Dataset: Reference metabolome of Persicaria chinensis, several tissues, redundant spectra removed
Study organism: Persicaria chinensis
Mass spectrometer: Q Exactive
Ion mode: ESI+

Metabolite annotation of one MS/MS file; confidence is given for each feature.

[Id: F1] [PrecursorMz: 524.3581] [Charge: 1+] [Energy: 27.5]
[67.0550, 3]
[81.0705, 2]
[95.0861, 2]
[109.1016, 4]
[119.0859, 3]
[137.0962, 11] <C9H13O+>
[165.0912, 100] <C10H13O2+>
[166.0944, 3]
[337.2372, 4]
Result: Likely formula C29H46O7 ([M+NH4]+, ion C29H50NO7+). Class: Prenol lipids.

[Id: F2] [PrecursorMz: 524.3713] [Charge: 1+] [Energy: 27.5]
[57.0708, 3]
[60.0817, 17] <C3H10N+>
[71.0738, 7]
[71.0863, 2]
[86.0971, 50] <C5H12N+>
[98.9847, 4]
[104.1075, 99] <C5H14NO+>
[125.0001, 28] <C2H6O4P+>
[184.0735, 100] <C5H15NO4P+>
[506.3609, 9] <C26H53NO6P+ (H2O lost)>
[524.3707, 29] <precursor>
Result: [M+H]+ of LPC 18:0, C26H54NO7P (rule-based lipid annotation).

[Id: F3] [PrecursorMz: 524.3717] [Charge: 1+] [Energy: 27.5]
[57.0708, 3]
[60.0817, 17] <C3H10N+>
[67.0552, 2]
[71.0738, 7]
[71.0863, 2]
[81.0707, 2]
[86.0971, 47] <C5H12N+>
[98.9848, 4]
[104.1075, 100] <C5H14NO+>
[125.0001, 30] <C2H6O4P+>
[184.0736, 94] <C5H15NO4P+>
[506.3609, 8] <C26H53NO6P+ (H2O lost)>
[524.3714, 26] <precursor>
Result: Level 3: LPC 18:0 | C26H54NO7P | [M+H]+.

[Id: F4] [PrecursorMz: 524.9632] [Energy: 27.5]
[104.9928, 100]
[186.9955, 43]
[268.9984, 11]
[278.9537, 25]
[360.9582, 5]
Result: Unknown.

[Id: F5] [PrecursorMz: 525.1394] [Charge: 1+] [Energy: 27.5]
[91.0547, 2] <C7H7+>
[103.0549, 4] <C8H7+>
[105.0708, 3] <C8H9+>
[107.0497, 2] <C7H7O+>
[131.0492, 13] <C9H7O+>
[132.0571, 10] <C9H8O+•>
[140.0470, 3] <C7H8O3+•>
[153.0184, 3] <C7H5O4+>
[160.0523, 5] <C10H8O2+•>
[161.0601, 5] <C10H9O2+>
[167.0706, 7] <C9H11O3+>
[176.0471, 3] <C10H8O3+•>
[177.0551, 5] <C10H9O3+>
[178.0626, 3] <C10H10O3+•>
[191.0710, 5] <C11H11O3+>
[192.0786, 11] <C11H12O3+•>
[216.0425, 3] <C12H8O4+•>
[241.0494, 4] <C14H9O4+>
[244.0369, 3] <C13H8O5+•>
[245.0454, 3] <C13H9O5+>
[257.0449, 4] <C14H9O5+>
[259.0609, 5] <C14H11O5+>
[285.0406, 3] <C15H9O6+>
[287.0551, 21] <C15H11O6+>
[301.0346, 8] <C15H9O7+>
[302.0410, 5]
[313.0329, 6]
[315.0511, 11] <C16H11O7+>
[316.0590, 4] <C16H12O7+•>
[327.0508, 4] <C17H11O7+>
[343.0467, 4]
[353.0663, 3] <C19H13O7+>
[371.0766, 2] <C19H15O8+>
[475.1030, 5] <C26H19O9+ (CH6O2 lost)>
[507.1292, 13] <C27H23O10+ (H2O lost)>
[525.1398, 100] <precursor>
Result: Likely formula C27H24O11 ([M+H]+, ion C27H25O11+).
Candidates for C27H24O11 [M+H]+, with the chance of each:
  Palstatin, COc1cc(C2Oc3cc(-c4cc(=O)c5c(O)cc(O)cc5o4)cc(OC)c3OC2CO)cc(OC)c1O (0.44)
  COc1cc2c(c(-c3cc(=O)c4c(O)cc(O)cc4o3)c1)OC(c1cc(OC)c(O)c(OC)c1)C(CO)O2 (0.04)
  none of these (0.52)

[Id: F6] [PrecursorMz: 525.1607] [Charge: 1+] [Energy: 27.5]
[67.0550, 5] <C5H7+>
[69.0343, 4]
[79.0185, 4]
[79.0547, 2]
[81.0341, 10] <C5H5O+>
[81.0706, 4]
[85.0290, 3]
[85.0653, 2]
[97.0287, 7] <C5H5O2+>
[105.0703, 2]
[109.0287, 5] <C6H5O2+>
[109.0650, 3]
[123.0443, 9] <C7H7O2+>
[123.0806, 3]
[125.0234, 5] <C6H5O3+>
[127.0393, 8] <C6H7O3+>
[139.0390, 4]
[143.0340, 6] <C6H7O4+>
[153.0183, 100] <C7H5O4+>
[165.0911, 7] <C10H13O2+>
[171.0288, 9] <C7H7O5+>
[193.0860, 18] <C11H13O3+>
[211.0965, 25] <C11H15O4+>
[235.0967, 2]
[253.1066, 2]
[297.0606, 8] <C13H13O8+>
[315.0713, 4]
[481.2395, 3]
Result: The ion is C24H29O13+. Class: Organooxygen compounds.

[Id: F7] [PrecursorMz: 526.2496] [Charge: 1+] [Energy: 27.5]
[57.0345, 6] <C3H5O+>
[67.0551, 8] <C5H7+>
[69.0343, 6] <C4H5O+>
[75.0447, 13] <C3H7O2+>
[79.0549, 12] <C6H7+>
[81.0706, 17] <C6H9+>
[85.0290, 40] <C4H5O2+>
[91.0548, 13] <C7H7+>
[93.0705, 100] <C7H9+>
[95.0861, 9] <C7H11+>
[97.0290, 13] <C5H5O2+>
[105.0703, 9] <C8H9+>
[107.0860, 8] <C8H11+>
[109.1015, 38] <C8H13+>
[110.0717, 20]
[111.0810, 17] <C7H11O+>
[119.0858, 5] <C9H11+>
[121.0658, 5] <C8H9O+>
[121.1015, 91] <C9H13+>
[123.0440, 9] <C7H7O2+>
[123.1166, 7] <C9H15+>
[127.0392, 11] <C6H7O3+>
[131.0859, 6] <C10H11+>
[137.0962, 46] <C9H13O+>
[139.1119, 17] <C9H15O+>
[145.0494, 13] <C6H9O4+>
[149.0960, 19] <C10H13O+>
[150.0916, 9] <C9H12NO+>
[155.1067, 64] <C9H15O2+>
[156.0776, 5]
[163.0604, 8] <C6H11O5+>
[167.1068, 71] <C10H15O2+>
[222.1131, 9] <C12H16NO3+>
[311.1492, 6]
[356.1499, 8]
[364.1874, 8]
Result: Likely formula C22H36O13 ([M+NH4]+, ion C22H40NO13+).

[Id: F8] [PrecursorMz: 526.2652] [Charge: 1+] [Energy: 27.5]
[69.0342, 7] <C4H5O+>
[69.0742, 21]
[75.0448, 6] <C3H7O2+>
[79.0548, 16] <C6H7+>
[81.0341, 8] <C5H5O+>
[81.0706, 10] <C6H9+>
[91.0546, 15] <C7H7+>
[93.0704, 81] <C7H9+>
[95.0497, 5] <C6H7O+>
[103.0546, 37] <C8H7+>
[105.0702, 10] <C8H9+>
[107.0860, 16] <C8H11+>
[111.0812, 6] <C7H11O+>
[119.0853, 6] <C9H11+>
[121.1014, 71] <C9H13+>
[127.0395, 5] <C6H7O3+>
[131.0493, 100] <C9H7O+>
[149.0961, 10] <C10H13O+>
[163.0755, 42] <C10H11O2+>
[167.1069, 20] <C10H15O2+>
[203.0528, 7]
[245.0636, 17]
[278.1812, 6]
[279.1935, 15]
[289.0528, 19]
[293.1393, 5] <C16H21O5+>
[311.1500, 8] <C16H23O6+>
[412.2036, 5]
[423.2354, 5]
[441.2443, 13]
[464.2334, 6]
[465.2460, 17]
[482.2444, 33]
[483.2564, 50]
[508.2226, 9]
[509.2357, 79]
Result: Likely formula C26H36O10 ([M+NH4]+, ion C26H40NO10+). Class: Saccharolipids.

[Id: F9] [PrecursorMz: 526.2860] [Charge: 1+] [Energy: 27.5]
[55.0551, 9] <C4H7+>
[57.0344, 15] <C3H5O+>
[67.0550, 10] <C5H7+>
[69.0343, 39] <C4H5O+>
[69.0707, 9] <C5H9+>
[79.0549, 6] <C6H7+>
[81.0706, 34] <C6H9+>
[83.0862, 7] <C6H11+>
[85.0291, 30] <C4H5O2+>
[85.0654, 5] <C5H9O+>
[87.0447, 21] <C4H7O2+>
[91.0549, 11] <C7H7+>
[93.0705, 10] <C7H9+>
[95.0861, 38] <C7H11+>
[97.0290, 35] <C5H5O2+>
[97.0654, 6] <C6H9O+>
[97.1018, 6] <C7H13+>
[99.0810, 7] <C6H11O+>
[105.0704, 15]
[107.0861, 7] <C8H11+>
[115.0393, 33] <C5H7O3+>
[119.0858, 21]
[121.1012, 6] <C9H13+>
[123.0443, 6]
[127.0390, 4]
[133.0497, 30] <C5H9O4+>
[133.1012, 17] <C10H13+>
[135.1172, 12] <C10H15+>
[137.1324, 9] <C10H17+>
[150.0765, 8]
[151.0395, 6]
[153.0184, 6]
[161.1326, 64] <C12H17+>
[179.1431, 100] <C12H19O+>
[197.1537, 67] <C12H21O2+>
[215.1645, 27]
Result: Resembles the [M+NH4]+ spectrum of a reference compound (CC(C=CC1(O)C(C)CC(=O)CC1(C)C)OC1OC(COC2OCC(O)C(O)C2O)C(O)C(O)C1O, m/z 538.2858); the precursor differs by -C. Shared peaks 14, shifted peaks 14. So [M+NH4]+ of C23H40O12. The scaffold is a hypothesis.

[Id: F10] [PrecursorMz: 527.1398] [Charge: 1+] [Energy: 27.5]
[69.0344, 3]
[79.0186, 4] <C5H3O+>
[81.0342, 7] <C5H5O+>
[85.0291, 3]
[97.0289, 8] <C5H5O2+>
[107.0134, 4]
[107.0493, 2]
[109.0290, 5] <C6H5O2+>
[125.0235, 5] <C6H5O3+>
[125.0598, 9] <C7H9O2+>
[127.0391, 6] <C6H7O3+>
[135.0445, 3]
[143.0337, 5] <C6H7O4+>
[149.0597, 2]
[151.0390, 9] <C8H7O3+>
[153.0183, 100] <C7H5O4+>
[154.0214, 2]
[163.0393, 2]
[165.0551, 4] <C9H9O3+>
[171.0291, 9] <C7H7O5+>
[177.0551, 3]
[195.0655, 3]
[213.0763, 14] <C10H13O5+>
[297.0622, 6]
[315.0707, 6] <C13H15O9+>
Result: Likely formula C23H26O14 ([M+H]+, ion C23H27O14+).

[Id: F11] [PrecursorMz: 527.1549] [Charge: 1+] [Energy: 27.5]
[69.0365, 7]
[81.0343, 7] <C5H5O+>
[81.0707, 2]
[89.0393, 8] <C7H5+>
[91.0549, 13] <C7H7+>
[99.0445, 6] <C5H7O2+>
[109.0287, 9] <C6H5O2+>
[117.0339, 14] <C8H5O+>
[119.0495, 22] <C8H7O+>
[127.0394, 6] <C6H7O3+>
[145.0285, 34] <C9H5O2+>
[147.0441, 100] <C9H7O2+>
[148.0474, 2]
[149.0604, 5] <C9H9O2+>
[169.0497, 28] <C8H9O4+>
[177.0547, 74] <C10H9O3+>
[178.0578, 3]
[273.0756, 5] <C15H13O5+>
[303.0870, 2]
Result: The ion is C27H27O11+. Class: Cinnamic acids and derivatives.

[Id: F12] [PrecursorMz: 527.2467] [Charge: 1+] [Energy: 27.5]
[245.0645, 1]
[279.1935, 5] <C15H28NaO3+>
[423.2386, 2] <C23H35O7+>
[441.2454, 7] <C21H38NaO8+ (C3H2O3 lost)>
[465.2465, 11] <C23H38NaO8+ (CH2O3 lost)>
[465.3106, 1]
[483.2570, 25] <C23H40NaO9+ (CO2 lost)>
[484.2604, 2]
[509.2361, 31] <C24H38NaO10+ (H2O lost)>
[510.2408, 3]
[527.2468, 100] <precursor>
Result: Likely formula C24H40O11 ([M+Na]+, ion C24H40NaO11+).

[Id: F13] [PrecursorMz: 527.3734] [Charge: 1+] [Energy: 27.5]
[55.0552, 12] <C4H7+>
[67.0551, 25] <C5H7+>
[69.0707, 9] <C5H9+>
[79.0550, 21] <C6H7+>
[81.0342, 13] <C5H5O+>
[81.0706, 23] <C6H9+>
[83.0862, 8] <C6H11+>
[91.0549, 21] <C7H7+>
[93.0704, 19] <C7H9+>
[95.0861, 14] <C7H11+>
[105.0704, 17] <C8H9+>
[107.0861, 11] <C8H11+>
[109.1017, 6] <C8H13+>
[117.0702, 11] <C9H9+>
[119.0858, 12] <C9H11+>
[121.1015, 9] <C9H13+>
[129.0702, 14] <C10H9+>
[131.0857, 18] <C10H11+>
[133.1013, 9] <C10H13+>
[143.0857, 14] <C11H11+>
[145.1014, 15] <C11H13+>
[147.1169, 6] <C11H15+>
[155.0856, 9] <C12H11+>
[157.1014, 14] <C12H13+>
[159.1170, 10] <C12H15+>
[169.1013, 9] <C13H13+>
[171.1169, 10] <C13H15+>
[173.1325, 7] <C13H17+>
[183.1167, 8] <C14H15+>
[185.1326, 8] <C14H17+>
[193.1229, 5] <C12H17O2+>
[197.1327, 7] <C15H17+>
[435.3257, 13] <C30H43O2+ (C3H8O3 lost)>
[453.3363, 7] <C30H45O3+ (C3H6O2 lost)>
[509.3642, 6] <C33H49O4+ (H2O lost)>
[527.3735, 100] <precursor>
Result: The ion is C33H51O5+.

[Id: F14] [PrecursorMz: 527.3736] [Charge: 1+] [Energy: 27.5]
[55.0551, 19] <C4H7+>
[67.0551, 36] <C5H7+>
[69.0707, 16] <C5H9+>
[79.0550, 27] <C6H7+>
[81.0342, 16] <C5H5O+>
[81.0706, 35] <C6H9+>
[83.0861, 10] <C6H11+>
[91.0548, 29] <C7H7+>
[93.0705, 30] <C7H9+>
[95.0499, 8] <C6H7O+>
[95.0861, 20] <C7H11+>
[105.0703, 26] <C8H9+>
[107.0860, 17] <C8H11+>
[109.1015, 8] <C8H13+>
[117.0702, 13] <C9H9+>
[119.0858, 18] <C9H11+>
[121.1016, 11] <C9H13+>
[129.0701, 13] <C10H9+>
[131.0857, 22] <C10H11+>
[133.1014, 11] <C10H13+>
[143.0856, 16] <C11H11+>
[145.1014, 20] <C11H13+>
[147.1171, 8] <C11H15+>
[155.0857, 8] <C12H11+>
[157.1013, 17] <C12H13+>
[159.1168, 13] <C12H15+>
[169.1014, 12] <C13H13+>
[171.1169, 14] <C13H15+>
[173.1327, 9] <C13H17+>
[183.1171, 12] <C14H15+>
[185.1327, 10] <C14H17+>
[193.1229, 6] <C12H17O2+>
[197.1327, 7] <C15H17+>
[435.3260, 13] <C30H43O2+ (C3H8O3 lost)>
[453.3368, 8] <C30H45O3+ (C3H6O2 lost)>
[527.3736, 100] <precursor>
Result: The ion is C33H51O5+.

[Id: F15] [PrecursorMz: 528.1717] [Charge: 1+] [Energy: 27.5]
[91.0548, 3]
[93.0705, 6] <C7H9+>
[103.0548, 4]
[121.0651, 100] <C8H9O+>
[122.0685, 3]
[138.0915, 24]
Result: Precursor ion composition C23H30NO13+; no structure assigned.

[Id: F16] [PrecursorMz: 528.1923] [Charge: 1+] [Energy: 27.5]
[55.0186, 3]
[57.0342, 3]
[69.0343, 18] <C4H5O+>
[69.0778, 5]
[81.0342, 17] <C5H5O+>
[85.0291, 26] <C4H5O2+>
[97.0289, 15] <C5H5O2+>
[99.0447, 5] <C5H7O2+>
[109.0288, 100] <C6H5O2+>
[127.0391, 49] <C6H7O3+>
[137.0595, 4]
[139.0392, 5] <C7H7O3+>
[145.0495, 9] <C6H9O4+>
[169.0497, 40] <C8H9O4+>
[179.0698, 2]
[211.0604, 3]
[271.0809, 2]
[331.1012, 6]
Result: Likely formula C20H30O15 ([M+NH4]+, ion C20H34NO15+). Class: Carboxylic acids and derivatives.

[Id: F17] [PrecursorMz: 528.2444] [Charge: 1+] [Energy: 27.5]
[67.0551, 6] <C5H7+>
[69.0343, 17] <C4H5O+>
[71.0499, 8] <C4H7O+>
[79.0549, 24] <C6H7+>
[81.0342, 37] <C5H5O+>
[81.0705, 7] <C6H9+>
[85.0289, 8] <C4H5O2+>
[91.0548, 12] <C7H7+>
[93.0705, 50] <C7H9+>
[97.0290, 7] <C5H5O2+>
[99.0446, 22] <C5H7O2+>
[105.0703, 62] <C8H9+>
[107.0860, 100] <C8H11+>
[109.0288, 17] <C6H5O2+>
[111.0445, 6] <C6H7O2+>
[117.0702, 7] <C9H9+>
[119.0858, 20] <C9H11+>
[121.0651, 21] <C8H9O+>
[121.1014, 36] <C9H13+>
[127.0392, 17] <C6H7O3+>
[131.0857, 8] <C10H11+>
[135.0808, 10] <C9H11O+>
[135.1169, 19] <C10H15+>
[145.1012, 48] <C11H13+>
[149.0963, 13] <C10H13O+>
[163.1118, 90] <C11H15O+>
[173.0961, 9] <C12H13O+>
[181.1223, 19] <C11H17O2+>
[191.1067, 79] <C12H15O2+>
[209.1173, 33] <C12H17O3+>
[227.1277, 32] <C12H19O4+>
[299.1282, 5]
[317.1381, 13] <C18H21O5+>
[335.1483, 14]
[353.1593, 47] <C18H25O7+>
[528.2507, 8] <precursor>
Result: Likely formula C25H34O11 ([M+NH4]+, ion C25H38NO11+).

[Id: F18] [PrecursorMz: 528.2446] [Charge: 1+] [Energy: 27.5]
[53.0394, 5] <C4H5+>
[55.0551, 6] <C4H7+>
[69.0343, 15] <C4H5O+>
[69.9103, 5]
[71.0500, 8] <C4H7O+>
[79.0549, 17] <C6H7+>
[81.0343, 22] <C5H5O+>
[81.0706, 8] <C6H9+>
[83.0499, 5] <C5H7O+>
[85.0292, 7] <C4H5O2+>
[91.0548, 9] <C7H7+>
[93.0705, 44] <C7H9+>
[97.0292, 9] <C5H5O2+>
[99.0446, 15] <C5H7O2+>
[105.0704, 69] <C8H9+>
[107.0860, 83] <C8H11+>
[109.0291, 13] <C6H5O2+>
[119.0859, 23] <C9H11+>
[121.0652, 26] <C8H9O+>
[121.1015, 35] <C9H13+>
[127.0392, 13] <C6H7O3+>
[131.0858, 6] <C10H11+>
[135.0806, 12] <C9H11O+>
[135.1171, 18] <C10H15+>
[145.1013, 41] <C11H13+>
[147.1170, 6] <C11H15+>
[149.0963, 15] <C10H13O+>
[163.1119, 100] <C11H15O+>
[173.0968, 8] <C12H13O+>
[181.1227, 20] <C11H17O2+>
[191.1068, 88] <C12H15O2+>
[209.1174, 38] <C12H17O3+>
[227.1278, 31] <C12H19O4+>
[317.1379, 18] <C18H21O5+>
[335.1492, 29] <C18H23O6+>
[353.1596, 20] <C18H25O7+>
Result: Likely formula C25H34O11 ([M+NH4]+, ion C25H38NO11+).
